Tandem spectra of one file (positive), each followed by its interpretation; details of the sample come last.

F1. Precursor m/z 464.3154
m=83.086 h=4 = C6H11+
m=98.984 h=3 = H4O4P+
m=103.039 h=3 = C4H7O3+
m=109.098 h=3
m=135.116 h=3
m=146.104 h=2
m=155.010 h=7 = C3H8O5P+
m=171.118 h=2 = C13H15+
m=173.024 h=4
m=181.034 h=2
m=194.201 h=3
m=227.025 h=3
m=236.236 h=3
m=254.798 h=3
m=267.217 h=3
m=292.301 h=56 = C20H38N+
m=293.305 h=9
m=299.061 h=4
m=310.312 h=20 = C20H40NO+
m=311.313 h=6
m=317.141 h=3
m=321.673 h=2
m=361.198 h=4
m=390.276 h=4 = C20H41NO4P+ loss of C3H6O2
m=407.321 h=3
m=446.305 h=6 = C23H45NO5P+ loss of H2O
m=447.310 h=3
m=464.315 h=100 = C23H47NO6P+ precursor
Assignment: Ion C23H47NO6P+, likely [M+H]+ of C23H46NO6P; structure open. Class: Glycerophospholipids. Confidence 0.92. RT 7.7 min.
Candidates for C23H46NO6P [M+H]+, with the chance of each: CCCCCC=CCC=CCCCCCCCCNCCOP(=O)(O)OCC(O)CO (in silico) (14%); other (86%)

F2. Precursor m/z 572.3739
m=86.059 h=7
m=86.097 h=16 = C5H12N+
m=104.107 h=22 = C5H14NO+
m=125.001 h=26 = C2H6O4P+
m=140.079 h=7
m=142.995 h=6
m=151.077 h=10 = C9H11O2+
m=157.084 h=8
m=162.946 h=7
m=184.075 h=84
m=233.178 h=9 = C12H25O4+
m=241.976 h=8
m=244.860 h=8
m=249.060 h=12
m=252.982 h=9
m=288.084 h=7
m=316.185 h=8
m=339.173 h=7 = C18H28O4P+
m=348.981 h=8
m=390.324 h=10
m=426.316 h=6 = C24H45NO3P+
m=440.244 h=7
m=452.279 h=7 = C21H43NO7P+
m=467.200 h=7
m=468.566 h=7
m=569.328 h=11
m=570.354 h=11
m=572.381 h=100 = C30H55NO7P+ precursor
Assignment: lysophosphatidylcholine; LPC 22:4; C30H54NO7P; [M+H]+. The chain is known only by its carbons and double bonds. RT 7.7 min.

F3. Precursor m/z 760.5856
m=84.082 h=2
m=86.097 h=9 = C5H12N+
m=104.112 h=2
m=124.998 h=5
m=139.086 h=2
m=177.103 h=2
m=180.070 h=2
m=182.083 h=2
m=184.074 h=100 = C5H15NO4P+
m=241.079 h=2
m=305.843 h=2
m=341.245 h=2
m=342.216 h=2
m=349.237 h=4
m=360.174 h=3
m=362.942 h=2
m=411.226 h=2
m=415.244 h=2
m=466.738 h=2
m=472.732 h=2
m=479.918 h=2
m=506.379 h=2
m=513.768 h=2
m=570.349 h=2
m=667.348 h=2
m=756.572 h=2
m=757.561 h=7
m=760.584 h=32 = C42H83NO8P+ precursor
Assignment: Fragments are those of a phosphatidylcholine. Mass fits PC 34:1, C42H82NO8P, as [M+H]+. Only the total of carbons and double bonds is known. RT 7.8 min.

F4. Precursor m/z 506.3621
m=81.072 h=1
m=83.089 h=1
m=86.097 h=20 = C5H12N+
m=87.101 h=1
m=104.108 h=56 = C5H14NO+
m=105.114 h=1
m=110.971 h=1
m=123.119 h=1
m=125.001 h=13 = C2H6O4P+
m=137.006 h=1
m=155.008 h=1
m=155.094 h=1
m=166.064 h=5 = C5H13NO3P+
m=181.026 h=10 = C5H10O5P+
m=184.074 h=38 = C5H15NO4P+
m=185.082 h=2
m=240.100 h=9 = C8H19NO5P+
m=241.098 h=2
m=264.208 h=1
m=284.092 h=1
m=335.260 h=1
m=386.118 h=1
m=485.264 h=1
m=502.039 h=1
m=503.336 h=1
m=503.388 h=1
m=504.212 h=1
m=506.362 h=100 = C26H53NO6P+ precursor
Assignment: [M+H]+ of LPC O-18:2, C26H52NO6P. Confidence 0.93. RT 7.8 min.

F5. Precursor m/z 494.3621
m=86.097 h=9 = C5H12N+
m=104.108 h=47 = C5H14NO+
m=125.000 h=21 = C2H6O4P+
m=127.002 h=3
m=166.066 h=5
m=175.114 h=2
m=181.026 h=13 = C5H10O5P+
m=182.033 h=2
m=184.074 h=66 = C5H15NO4P+
m=205.054 h=2
m=215.075 h=3
m=234.117 h=2
m=240.103 h=11
m=241.226 h=2
m=319.197 h=3
m=330.983 h=3
m=331.255 h=3
m=362.261 h=2
m=371.269 h=2
m=381.266 h=2
m=387.177 h=2
m=391.786 h=4
m=398.056 h=2
m=408.274 h=2
m=457.071 h=3
m=473.283 h=2
m=478.331 h=4 = C24H49NO6P+ loss of CH4
m=494.362 h=100 = C25H53NO6P+ precursor
Assignment: Ion C25H53NO6P+, likely [M+H]+ of C25H52NO6P; structure open. Confidence 0.95. RT 7.9 min.

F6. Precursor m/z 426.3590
m=81.073 h=1
m=85.029 h=32 = C4H5O2+
m=86.031 h=2
m=107.087 h=1
m=109.100 h=3
m=114.068 h=1
m=121.104 h=1
m=125.137 h=1
m=133.089 h=1
m=135.121 h=2
m=139.113 h=2 = C9H15O+
m=149.129 h=1
m=269.186 h=2
m=275.156 h=2
m=281.155 h=1
m=297.211 h=1
m=297.674 h=1
m=317.923 h=2
m=359.194 h=2
m=367.283 h=3
m=369.199 h=1
m=384.273 h=2
m=401.259 h=1
m=405.227 h=1
m=411.333 h=2
m=412.328 h=2
m=424.780 h=2
m=426.359 h=100 = C25H48NO4+ precursor
Assignment: The ion is C25H48NO4+. Confidence 0.98. RT 7.9 min.

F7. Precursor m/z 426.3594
m=79.053 h=1 = C6H7+
m=85.029 h=15 = C4H5O2+
m=116.988 h=1
m=135.120 h=1
m=144.104 h=2 = C7H14NO2+
m=146.109 h=1
m=157.048 h=2
m=168.191 h=1
m=177.176 h=1
m=184.074 h=2
m=215.020 h=1
m=255.167 h=1
m=265.254 h=1 = C18H33O+
m=270.198 h=1
m=276.929 h=1
m=284.192 h=1
m=301.144 h=1
m=314.132 h=1
m=331.205 h=1
m=343.191 h=1
m=364.175 h=1
m=367.203 h=1
m=367.284 h=1 = C22H39O4+ loss of C3H9N
m=368.290 h=1
m=369.180 h=1
m=371.895 h=1
m=412.654 h=1
m=426.359 h=100 = C25H48NO4+ precursor
Assignment: acylcarnitine; CAR 18:1; C25H47NO4; [M+H]+. RT 7.9 min.

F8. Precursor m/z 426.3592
m=81.070 h=1 = C6H9+
m=85.029 h=21 = C4H5O2+
m=86.032 h=1
m=107.091 h=1
m=129.078 h=1
m=144.104 h=1
m=184.077 h=1
m=343.199 h=1
m=361.208 h=1
m=367.289 h=2 = C22H39O4+ loss of C3H9N
m=368.293 h=1
m=424.353 h=1
m=424.768 h=1
m=426.360 h=100 = C25H48NO4+ precursor
Assignment: acylcarnitine; CAR 18:1; C25H47NO4; [M+H]+. RT 7.9 min.

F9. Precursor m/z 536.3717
m=86.097 h=6 = C5H12N+
m=104.075 h=3
m=104.108 h=54 = C5H14NO+
m=125.001 h=14 = C2H6O4P+
m=143.015 h=3
m=173.130 h=3
m=184.075 h=81 = C5H15NO4P+
m=185.080 h=10
m=186.085 h=4
m=196.002 h=3
m=197.019 h=3
m=216.025 h=5
m=258.114 h=3
m=321.246 h=3
m=322.994 h=3
m=354.052 h=5
m=355.891 h=3
m=365.194 h=4
m=400.691 h=4
m=417.271 h=5
m=449.532 h=3
m=475.181 h=4
m=479.126 h=5
m=505.144 h=3
m=518.356 h=4
m=533.356 h=3
m=534.310 h=4
m=536.371 h=100 = C27H55NO7P+ precursor
Assignment: Lipid: LPC 19:1 (C27H54NO7P, [M+H]+). RT 7.9 min.

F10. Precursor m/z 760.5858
m=86.097 h=2
m=94.045 h=2
m=125.000 h=8 = C2H6O4P+
m=133.086 h=1
m=181.091 h=1
m=184.025 h=1
m=184.075 h=100 = C5H15NO4P+
m=185.078 h=3
m=186.079 h=1
m=215.033 h=1
m=253.080 h=1
m=287.994 h=1
m=339.252 h=1
m=383.205 h=1
m=399.192 h=1
m=449.777 h=2
m=482.915 h=1
m=511.765 h=1
m=589.773 h=1
m=591.413 h=1
m=613.513 h=1
m=642.187 h=1
m=709.850 h=2
m=757.557 h=2
m=757.644 h=2
m=758.535 h=1
m=758.574 h=1
m=760.583 h=17 = C42H83NO8P+ precursor
Assignment: Level 3: PC 34:1 | C42H82NO8P | [M+H]+. Sum composition; the individual chains are not resolved. RT 7.9 min.

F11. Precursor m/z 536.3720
m=80.949 h=3
m=86.096 h=13 = C5H12N+
m=89.065 h=3
m=95.090 h=3
m=104.107 h=31 = C5H14NO+
m=105.114 h=11
m=125.000 h=5 = C2H6O4P+
m=136.124 h=3
m=158.949 h=4 = C4O5P+
m=184.074 h=74 = C5H15NO4P+
m=185.073 h=9
m=193.016 h=2
m=233.042 h=2
m=258.112 h=5
m=274.947 h=4
m=289.113 h=3
m=296.170 h=3
m=313.110 h=3
m=377.272 h=3
m=409.772 h=3
m=441.156 h=2
m=449.187 h=3
m=483.262 h=3
m=490.261 h=3
m=507.364 h=3
m=533.275 h=5
m=534.369 h=3
m=536.372 h=100 = C27H55NO7P+ precursor
Assignment: Lipid: LPC 19:1 (C27H54NO7P, [M+H]+). The chain is known only by its carbons and double bonds. RT 8.0 min.

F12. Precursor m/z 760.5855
m=86.100 h=5
m=105.109 h=1
m=125.001 h=17 = C2H6O4P+
m=130.065 h=2
m=139.038 h=1
m=184.031 h=1
m=184.074 h=100 = C5H15NO4P+
m=185.077 h=9
m=185.138 h=1
m=186.082 h=3
m=191.171 h=1
m=194.114 h=2
m=246.050 h=2
m=254.138 h=2
m=321.183 h=1
m=387.306 h=1
m=413.209 h=1
m=459.237 h=1
m=473.366 h=1
m=494.773 h=1
m=596.119 h=1
m=607.026 h=1
m=676.186 h=1
m=746.415 h=2
m=756.563 h=2
m=757.542 h=2
m=758.586 h=3
m=760.583 h=31 = C42H83NO8P+ precursor
Assignment: Fragments are those of a phosphatidylcholine. Mass fits PC 34:1, C42H82NO8P, as [M+H]+. Only the total of carbons and double bonds is known. RT 8.0 min.

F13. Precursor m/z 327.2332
m=81.070 h=5 = C6H9+
m=91.054 h=4 = C7H7+
m=95.085 h=6 = C7H11+
m=105.071 h=4 = C8H9+
m=109.102 h=5 = C8H13+
m=119.085 h=9 = C9H11+
m=129.072 h=11 = C10H9+
m=135.116 h=5 = C10H15+
m=143.087 h=10 = C11H11+
m=157.102 h=8 = C12H13+
m=169.098 h=4
m=171.117 h=6 = C13H15+
m=173.136 h=4
m=175.150 h=6 = C13H19+
m=183.114 h=4
m=185.129 h=4
m=199.151 h=4 = C15H19+
m=212.154 h=4
m=219.139 h=5 = C14H19O2+
m=233.155 h=4 = C15H21O2+ loss of C7H10
m=239.152 h=4
m=267.173 h=6
m=267.210 h=7
m=271.169 h=4 = C18H23O2+ loss of C4H8
m=285.193 h=5
m=291.211 h=5 = C22H27+ loss of 2 H2O
m=309.226 h=17 = C22H29O+ loss of H2O
m=327.234 h=100 = C22H31O2+ precursor
Assignment: Ion formula probably C22H31O2+. Confidence 0.84. RT 8.0 min.

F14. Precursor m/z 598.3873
m=86.097 h=8 = C5H12N+
m=87.101 h=3
m=95.086 h=3
m=104.108 h=36 = C5H14NO+
m=109.104 h=4
m=125.002 h=9 = C2H6O4P+
m=184.075 h=95 = C5H15NO4P+
m=185.076 h=6
m=267.273 h=4
m=287.174 h=4
m=310.864 h=5
m=334.771 h=4
m=337.206 h=3
m=339.294 h=4
m=341.308 h=17 = C21H41O3+
m=342.315 h=5
m=343.190 h=4
m=385.256 h=4
m=400.438 h=4
m=422.749 h=4
m=441.019 h=5
m=449.193 h=4
m=471.418 h=3
m=499.206 h=4
m=559.358 h=3
m=567.233 h=5
m=581.382 h=6
m=598.387 h=100 = C32H57NO7P+ precursor
Assignment: [M+H]+ of LPC 24:5, C32H56NO7P (rule-based lipid annotation). The chain is known only by its carbons and double bonds. RT 8.0 min.

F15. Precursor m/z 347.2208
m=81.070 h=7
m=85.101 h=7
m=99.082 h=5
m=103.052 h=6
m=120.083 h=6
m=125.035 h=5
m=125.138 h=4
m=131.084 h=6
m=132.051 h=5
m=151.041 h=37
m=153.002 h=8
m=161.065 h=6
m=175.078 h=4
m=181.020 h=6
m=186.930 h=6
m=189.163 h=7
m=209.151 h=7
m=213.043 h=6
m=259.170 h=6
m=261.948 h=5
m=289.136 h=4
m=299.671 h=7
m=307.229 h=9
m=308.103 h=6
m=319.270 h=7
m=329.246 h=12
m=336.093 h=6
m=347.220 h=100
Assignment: Unknown. RT 8.1 min.

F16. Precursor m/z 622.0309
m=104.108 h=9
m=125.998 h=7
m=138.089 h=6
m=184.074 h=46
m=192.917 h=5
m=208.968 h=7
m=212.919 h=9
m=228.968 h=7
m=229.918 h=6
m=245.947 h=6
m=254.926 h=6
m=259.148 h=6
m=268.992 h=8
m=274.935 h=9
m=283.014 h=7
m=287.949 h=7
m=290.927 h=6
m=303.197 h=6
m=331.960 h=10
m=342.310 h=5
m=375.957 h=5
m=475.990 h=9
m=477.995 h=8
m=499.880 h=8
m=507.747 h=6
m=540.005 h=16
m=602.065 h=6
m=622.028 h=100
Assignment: No annotation. RT 8.3 min.

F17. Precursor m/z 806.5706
m=86.097 h=2
m=125.000 h=10 = C2H6O4P+
m=184.074 h=100 = C5H15NO4P+
m=185.079 h=3
m=806.570 h=15 = C46H81NO8P+ precursor
Assignment: [M+H]+ of PC 38:6, C46H80NO8P. Confidence 0.97. RT 8.3 min.

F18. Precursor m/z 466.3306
m=98.985 h=1
m=155.011 h=6 = C3H8O5P+
m=166.098 h=1
m=171.002 h=1
m=184.076 h=1
m=198.053 h=2 = C5H13NO5P+
m=294.317 h=31 = C20H40N+
m=294.364 h=1
m=295.324 h=7
m=297.149 h=1
m=307.116 h=1
m=312.326 h=7 = C20H42NO+
m=313.327 h=3
m=355.677 h=1
m=375.322 h=1
m=392.294 h=2 = C20H43NO4P+ loss of C3H6O2
m=423.292 h=2 = C21H44O6P+ loss of C2H5N
m=424.297 h=3
m=425.298 h=2
m=427.318 h=1
m=447.280 h=1
m=447.340 h=1
m=448.319 h=9 = C23H47NO5P+ loss of H2O
m=449.329 h=2
m=450.336 h=2
m=451.334 h=1
m=463.346 h=1
m=466.332 h=100 = C23H49NO6P+ precursor
Assignment: Ion C23H49NO6P+, likely [M+H]+ of C23H48NO6P; structure open. Confidence 0.93. RT 8.3 min.
Candidates for C23H48NO6P [M+H]+, with the chance of each: CCCCCCCCC=CCCCCCCCCNCCOP(=O)(O)OCC(O)CO (in silico) (9%); other (91%)

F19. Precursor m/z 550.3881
m=83.090 h=2
m=86.097 h=8 = C5H12N+
m=104.108 h=35 = C5H14NO+
m=105.110 h=5
m=117.960 h=1
m=123.123 h=2
m=125.000 h=19 = C2H6O4P+
m=166.060 h=3
m=184.075 h=95 = C5H15NO4P+
m=185.078 h=4
m=258.112 h=3
m=259.075 h=2
m=334.237 h=2
m=367.323 h=4
m=420.742 h=1
m=461.233 h=2
m=465.267 h=2
m=488.287 h=2
m=497.405 h=2
m=504.283 h=2
m=524.285 h=2
m=529.969 h=1
m=532.381 h=8 = C28H55NO6P+ loss of H2O
m=537.000 h=2
m=537.996 h=1
m=547.357 h=5
m=548.346 h=2
m=550.389 h=100 = C28H57NO7P+ precursor
Assignment: lysophosphatidylcholine; LPC 20:1; C28H56NO7P; [M+H]+. The chain is known only by its carbons and double bonds. RT 8.4 min.

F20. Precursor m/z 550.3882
m=86.097 h=1
m=95.087 h=1
m=104.107 h=23 = C5H14NO+
m=119.087 h=1
m=125.000 h=4 = C2H6O4P+
m=139.149 h=1
m=156.095 h=1
m=164.157 h=1
m=184.074 h=56 = C5H15NO4P+
m=185.015 h=1
m=185.076 h=3
m=247.927 h=1
m=258.115 h=2
m=367.321 h=2
m=470.979 h=1
m=477.812 h=1
m=488.282 h=1
m=526.996 h=1
m=528.495 h=1
m=528.826 h=1
m=531.866 h=1
m=532.380 h=6 = C28H55NO6P+ loss of H2O
m=533.380 h=1
m=536.998 h=2
m=547.347 h=1
m=548.368 h=1
m=548.758 h=1
m=550.388 h=100 = C28H57NO7P+ precursor
Assignment: LPC 20:1, C28H56NO7P, [M+H]+; lysophosphatidylcholine by its class-specific fragments. RT 8.4 min.

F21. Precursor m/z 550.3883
m=104.107 h=27 = C5H14NO+
m=105.111 h=6
m=107.087 h=2
m=116.961 h=2
m=124.998 h=2
m=159.108 h=2
m=175.210 h=2
m=184.074 h=100 = C5H15NO4P+
m=185.078 h=7
m=198.859 h=2
m=198.997 h=2
m=258.922 h=2
m=278.893 h=2
m=281.216 h=2
m=293.114 h=3
m=337.258 h=2
m=369.335 h=3
m=376.153 h=2
m=400.170 h=2
m=415.296 h=2
m=428.783 h=2
m=477.739 h=2
m=495.793 h=2
m=527.994 h=2
m=534.398 h=3
m=535.405 h=2
m=547.367 h=4
m=550.389 h=17 = C28H57NO7P+ precursor
Assignment: LPC 20:1, C28H56NO7P, [M+H]+; lysophosphatidylcholine by its class-specific fragments. RT 8.4 min.

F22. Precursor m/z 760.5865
m=86.097 h=2
m=125.000 h=11 = C2H6O4P+
m=184.074 h=100 = C5H15NO4P+
m=185.080 h=4
m=756.549 h=1
m=757.555 h=3
m=757.628 h=2
m=758.573 h=5
m=760.586 h=21 = C42H83NO8P+ precursor
Assignment: Level 3: PC 34:1 | C42H82NO8P | [M+H]+. RT 8.5 min.

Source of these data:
Sample origin: Homo sapiens
Instrument: maXis 4G
Preparation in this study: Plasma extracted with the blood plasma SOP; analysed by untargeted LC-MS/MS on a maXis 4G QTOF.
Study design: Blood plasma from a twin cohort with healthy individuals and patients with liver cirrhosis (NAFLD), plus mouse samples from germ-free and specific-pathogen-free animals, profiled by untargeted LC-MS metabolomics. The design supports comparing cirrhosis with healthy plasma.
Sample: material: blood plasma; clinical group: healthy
Title: Nobel twin study blood plasma
Repository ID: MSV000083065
